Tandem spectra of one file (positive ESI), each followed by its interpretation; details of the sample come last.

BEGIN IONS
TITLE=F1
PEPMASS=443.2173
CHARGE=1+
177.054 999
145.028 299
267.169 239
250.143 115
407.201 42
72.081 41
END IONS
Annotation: Ion formula C24H31N2O6+; adduct and structure open. Confidence 0.95. Observed at 3.6 min.
Peak assignments: 250.143: C14H20NO3+ | 177.054: C10H9O3+ | 145.028: C9H5O2+ | 72.081: C4H10N+

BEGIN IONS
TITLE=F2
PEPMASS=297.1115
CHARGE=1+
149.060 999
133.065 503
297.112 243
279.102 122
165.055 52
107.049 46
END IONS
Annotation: Ion formula C18H17O4+; adduct and structure open. Confidence 1.00. Observed at 3.6 min.
Peak assignments: 297.112: C18H17O4+ precursor | 279.102: C18H15O3+ | 165.055: C9H9O3+ | 149.060: C9H9O2+ | 133.065: C9H9O+ | 107.049: C7H7O+

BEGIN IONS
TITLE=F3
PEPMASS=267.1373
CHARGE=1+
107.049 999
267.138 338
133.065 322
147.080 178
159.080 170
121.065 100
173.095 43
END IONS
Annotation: Ion formula C18H19O2+; adduct and structure open. Confidence 1.00. Observed at 3.7 min.
Peak assignments: 267.138: C18H19O2+ precursor | 159.080: C11H11O+ | 147.080: C10H11O+ | 133.065: C9H9O+ | 121.065: C8H9O+ | 107.049: C7H7O+

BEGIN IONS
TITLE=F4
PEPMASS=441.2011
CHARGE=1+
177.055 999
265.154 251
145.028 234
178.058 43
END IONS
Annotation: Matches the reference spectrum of Diferuloyl putrescine. Formula C24H28N2O6, ion [M+H]+, structure COc1cc(C=CC(=O)NCCCCNC(=O)C=Cc2ccc(O)c(OC)c2)ccc1O. Observed at 3.7 min.
Peak assignments: 265.154: C14H21N2O3+ | 177.055: C10H9O3+ feruloyl acylium | 145.028: C9H5O2+

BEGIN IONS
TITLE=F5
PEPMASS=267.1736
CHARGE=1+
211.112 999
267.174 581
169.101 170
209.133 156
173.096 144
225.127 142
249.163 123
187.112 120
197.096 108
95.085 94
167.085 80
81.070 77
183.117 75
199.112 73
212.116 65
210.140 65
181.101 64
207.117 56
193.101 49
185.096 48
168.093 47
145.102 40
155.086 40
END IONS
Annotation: Ion formula C19H23O+; adduct and structure open. Confidence 0.99. Observed at 3.8 min.
Peak assignments: 267.174: C19H23O+ precursor | 249.163: C19H21+ | 225.127: C16H17O+ | 211.112: C15H15O+ | 209.133: C16H17+ | 207.117: C16H15+ | 199.112: C14H15O+ | 197.096: C14H13O+ | 193.101: C15H13+ | 187.112: C13H15O+ | 185.096: C13H13O+ | 183.117: C14H15+ | 181.101: C14H13+ | 173.096: C12H13O+ | 169.101: C13H13+ | 167.085: C13H11+ | 155.086: C12H11+ | 145.102: C11H13+ | 95.085: C7H11+ | 81.070: C6H9+

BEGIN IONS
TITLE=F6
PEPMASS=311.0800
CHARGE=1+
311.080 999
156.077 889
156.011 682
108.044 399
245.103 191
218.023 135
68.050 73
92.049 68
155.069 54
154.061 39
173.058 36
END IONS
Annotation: Putatively Sulfadimethoxine (C12H14N4O4S, [M+H]+): COc1cc(NS(=O)(=O)c2ccc(N)cc2)nc(OC)n1 Could also be Sulfadoxine (COc1ncnc(NS(=O)(=O)c2ccc(N)cc2)c1OC). Observed at 3.6 min.
Peak assignments: 311.080: C12H15N4O4S+ precursor | 245.103: C12H13N4O2+ | 218.023: C6H8N3O4S+ | 156.077: C6H10N3O2+ | 156.011: C6H6NO2S+ | 154.061: C6H8N3O2+ | 108.044: C6H6NO+ | 92.049: C6H6N+

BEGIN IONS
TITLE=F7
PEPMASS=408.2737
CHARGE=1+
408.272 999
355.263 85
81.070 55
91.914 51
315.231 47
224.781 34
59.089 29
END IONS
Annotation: Unknown. Observed at 3.7 min.

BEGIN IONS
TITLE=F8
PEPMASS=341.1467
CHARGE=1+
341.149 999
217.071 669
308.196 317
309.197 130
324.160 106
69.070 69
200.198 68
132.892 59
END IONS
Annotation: Unknown. Observed at 3.5 min.

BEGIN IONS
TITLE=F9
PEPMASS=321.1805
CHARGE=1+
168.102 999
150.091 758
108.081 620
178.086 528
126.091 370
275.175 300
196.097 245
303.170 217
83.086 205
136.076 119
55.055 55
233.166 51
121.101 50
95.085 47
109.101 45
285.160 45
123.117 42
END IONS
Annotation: C17H25N2O4+; most likely C17H24N2O4 as [M+H]+. No structure assigned. Confidence 0.91. Observed at 3.7 min.
Peak assignments: 303.170: C17H23N2O3+ | 285.160: C17H21N2O2+ | 275.175: C16H23N2O2+ | 233.166: C14H21N2O+ | 196.097: C10H14NO3+ | 178.086: C10H12NO2+ | 168.102: C9H14NO2+ | 150.091: C9H12NO+ | 136.076: C8H10NO+ | 126.091: C7H12NO+ | 123.117: C9H15+ | 121.101: C9H13+ | 109.101: C8H13+ | 108.081: C7H10N+ | 95.085: C7H11+ | 83.086: C6H11+ | 55.055: C4H7+

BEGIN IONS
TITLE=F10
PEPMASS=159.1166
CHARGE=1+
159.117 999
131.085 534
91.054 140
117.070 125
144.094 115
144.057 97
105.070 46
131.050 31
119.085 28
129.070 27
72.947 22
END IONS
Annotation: Ion formula C12H15+; adduct and structure open. Confidence 1.00. Observed at 3.7 min.
Peak assignments: 159.117: C12H15+ precursor | 144.094: C11H12+• | 131.085: C10H11+ | 129.070: C10H9+ | 119.085: C9H11+ | 117.070: C9H9+ | 105.070: C8H9+ | 91.054: C7H7+

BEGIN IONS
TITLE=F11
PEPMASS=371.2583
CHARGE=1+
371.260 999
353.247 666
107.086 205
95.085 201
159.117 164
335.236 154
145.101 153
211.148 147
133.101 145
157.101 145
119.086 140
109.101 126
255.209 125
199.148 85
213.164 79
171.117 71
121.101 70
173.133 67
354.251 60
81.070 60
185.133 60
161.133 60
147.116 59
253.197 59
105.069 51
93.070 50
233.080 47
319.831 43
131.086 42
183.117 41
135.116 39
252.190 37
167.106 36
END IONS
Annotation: Ion formula C24H35O3+; adduct and structure open. Confidence 1.00. Observed at 3.7 min.
Peak assignments: 371.260: C24H35O3+ precursor | 353.247: C24H33O2+ | 335.236: C24H31O+ | 213.164: C16H21+ | 211.148: C16H19+ | 199.148: C15H19+ | 185.133: C14H17+ | 183.117: C14H15+ | 173.133: C13H17+ | 171.117: C13H15+ | 167.106: C10H15O2+ | 161.133: C12H17+ | 159.117: C12H15+ | 157.101: C12H13+ | 147.116: C11H15+ | 145.101: C11H13+ | 135.116: C10H15+ | 133.101: C10H13+ | 131.086: C10H11+ | 121.101: C9H13+ | 119.086: C9H11+ | 109.101: C8H13+ | 107.086: C8H11+ | 105.069: C8H9+ | 95.085: C7H11+ | 93.070: C7H9+ | 81.070: C6H9+

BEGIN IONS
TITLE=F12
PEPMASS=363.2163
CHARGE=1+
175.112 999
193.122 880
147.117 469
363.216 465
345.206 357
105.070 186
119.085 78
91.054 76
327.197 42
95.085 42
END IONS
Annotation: Ion formula C21H31O5+; adduct and structure open. Confidence 1.00. Observed at 3.6 min.
Ranked candidates for C21H30O5 [M+H]+: Poststerone, CC(=O)C1CCC2(O)C3=CC(=O)C4CC(O)C(O)CC4(C)C3CCC12C (0.12) | Chaetopenoid D, CCC(C=CC=CC(=O)OC1C=CC2=CC(O)C(O)CC2(C)C1C)CO (0.11) | other (0.77)
Peak assignments: 363.216: C21H31O5+ precursor | 345.206: C21H29O4+ | 327.197: C21H27O3+ | 193.122: C12H17O2+ | 175.112: C12H15O+ | 147.117: C11H15+ | 119.085: C9H11+ | 105.070: C8H9+ | 95.085: C7H11+ | 91.054: C7H7+

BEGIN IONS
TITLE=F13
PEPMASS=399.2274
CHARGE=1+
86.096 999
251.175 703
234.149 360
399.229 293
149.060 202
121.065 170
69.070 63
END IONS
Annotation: C23H31N2O4+; most likely C23H30N2O4 as [M+H]+. No structure assigned. Confidence 0.99. Observed at 3.7 min.
Peak assignments: 399.229: C23H31N2O4+ precursor | 251.175: C14H23N2O2+ | 234.149: C14H20NO2+ | 149.060: C9H9O2+ | 121.065: C8H9O+ | 86.096: C5H12N+ | 69.070: C5H9+

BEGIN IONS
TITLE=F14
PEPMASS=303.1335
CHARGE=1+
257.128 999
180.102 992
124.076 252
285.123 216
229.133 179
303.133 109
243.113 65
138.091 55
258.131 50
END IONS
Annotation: C16H19N2O4+; most likely C16H18N2O4 as [M+H]+. No structure assigned. Confidence 0.93. Observed at 3.6 min.
Ranked candidates for C16H18N2O4 [M+H]+: C=CC1=C(C)C(=CC2=C(C)C(CCC(=O)O)C(=O)N2)NC1=O (0.17) | other (0.83)
Peak assignments: 303.133: C16H19N2O4+ precursor | 285.123: C16H17N2O3+ | 257.128: C15H17N2O2+ | 243.113: C14H15N2O2+ | 229.133: C14H17N2O+ | 180.102: C10H14NO2+ | 138.091: C8H12NO+ | 124.076: C7H10NO+

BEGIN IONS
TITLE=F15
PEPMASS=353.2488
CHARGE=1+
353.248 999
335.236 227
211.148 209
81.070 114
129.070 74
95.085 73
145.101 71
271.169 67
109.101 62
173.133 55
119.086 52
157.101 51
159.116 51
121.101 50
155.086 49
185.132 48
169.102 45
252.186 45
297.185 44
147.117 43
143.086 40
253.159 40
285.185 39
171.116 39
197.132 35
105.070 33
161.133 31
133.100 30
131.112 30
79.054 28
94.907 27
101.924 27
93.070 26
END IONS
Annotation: Ion formula C24H33O2+; adduct and structure open. Likely class: Steroids and steroid derivatives. Confidence 0.94. Observed at 3.6 min.
Ranked candidates for C24H36O4 [M+H-2H2O]+: CC(CCC(=O)O)C1CCC2=C3CCC4CC(O)CCC4(C)C3=CC(O)C21C (in silico) (0.06) | CC(C=CC(=O)O)C1CCC2C3C(=O)CC4CC(O)CCC4(C)C3CCC12C (0.04) | other (0.90)
Peak assignments: 353.248: C24H33O2+ precursor | 335.236: C24H31O+ | 297.185: C20H25O2+ | 285.185: C19H25O2+ | 271.169: C18H23O2+ | 253.159: C18H21O+ | 211.148: C16H19+ | 197.132: C15H17+ | 185.132: C14H17+ | 173.133: C13H17+ | 171.116: C13H15+ | 169.102: C13H13+ | 161.133: C12H17+ | 159.116: C12H15+ | 157.101: C12H13+ | 155.086: C12H11+ | 147.117: C11H15+ | 145.101: C11H13+ | 143.086: C11H11+ | 133.100: C10H13+ | 129.070: C10H9+ | 121.101: C9H13+ | 119.086: C9H11+ | 109.101: C8H13+ | 105.070: C8H9+ | 95.085: C7H11+ | 93.070: C7H9+ | 81.070: C6H9+ | 79.054: C6H7+

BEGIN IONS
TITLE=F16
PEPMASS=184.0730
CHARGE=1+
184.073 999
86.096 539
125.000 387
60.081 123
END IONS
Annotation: Ion formula C5H15NO4P+; adduct and structure open. Confidence 1.00. Observed at 3.8 min.
Peak assignments: 184.073: C5H15NO4P+ precursor | 125.000: C2H6O4P+ | 86.096: C5H12N+ | 60.081: C3H10N+

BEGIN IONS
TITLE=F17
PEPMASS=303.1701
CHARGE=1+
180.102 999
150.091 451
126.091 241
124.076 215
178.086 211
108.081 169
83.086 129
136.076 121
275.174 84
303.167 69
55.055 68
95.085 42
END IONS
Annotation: Ion formula C17H23N2O3+; adduct and structure open. Confidence 0.98. Observed at 3.7 min.
Peak assignments: 180.102: C10H14NO2+ | 178.086: C10H12NO2+ | 150.091: C9H12NO+ | 136.076: C8H10NO+ | 126.091: C7H12NO+ | 124.076: C7H10NO+ | 108.081: C7H10N+ | 95.085: C7H11+ | 83.086: C6H11+ | 55.055: C4H7+

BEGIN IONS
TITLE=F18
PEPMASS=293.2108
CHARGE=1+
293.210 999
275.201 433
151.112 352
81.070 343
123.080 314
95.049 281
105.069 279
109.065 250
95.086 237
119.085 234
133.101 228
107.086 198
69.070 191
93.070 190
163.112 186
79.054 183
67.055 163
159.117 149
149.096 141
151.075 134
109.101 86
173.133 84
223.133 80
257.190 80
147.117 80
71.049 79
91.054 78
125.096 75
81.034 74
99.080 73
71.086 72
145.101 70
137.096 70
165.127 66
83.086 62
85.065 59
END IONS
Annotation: Ion formula C18H29O3+; adduct and structure open. Confidence 1.00. Observed at 3.6 min.
Peak assignments: 293.210: C18H29O3+ precursor | 275.201: C18H27O2+ | 257.190: C18H25O+ | 223.133: C13H19O3+ | 173.133: C13H17+ | 165.127: C11H17O+ | 163.112: C11H15O+ | 159.117: C12H15+ | 151.112: C10H15O+ | 151.075: C9H11O2+ | 149.096: C10H13O+ | 147.117: C11H15+ | 145.101: C11H13+ | 137.096: C9H13O+ | 133.101: C10H13+ | 125.096: C8H13O+ | 123.080: C8H11O+ | 119.085: C9H11+ | 109.101: C8H13+ | 109.065: C7H9O+ | 107.086: C8H11+ | 105.069: C8H9+ | 99.080: C6H11O+ | 95.086: C7H11+ | 95.049: C6H7O+ | 93.070: C7H9+ | 91.054: C7H7+ | 85.065: C5H9O+ | 83.086: C6H11+ | 81.070: C6H9+ | 81.034: C5H5O+ | 79.054: C6H7+ | 71.086: C5H11+ | 71.049: C4H7O+ | 69.070: C5H9+ | 67.055: C5H7+

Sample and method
Sample origin: Mus musculus
Mass spectrometer: Q Exactive
Social defeat: SHC
Material: feces
Setting: chronic disruption of rhythms
Treatment: heat-killed Mycobacterium vaccae immunization (vs vehicle)
Latitude and longitude as deposited: 40.10 N, 107.25 W
Method: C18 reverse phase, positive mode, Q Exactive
Time: day 48
Strain: C57BL/6N
Title: ONR Primary - Stool
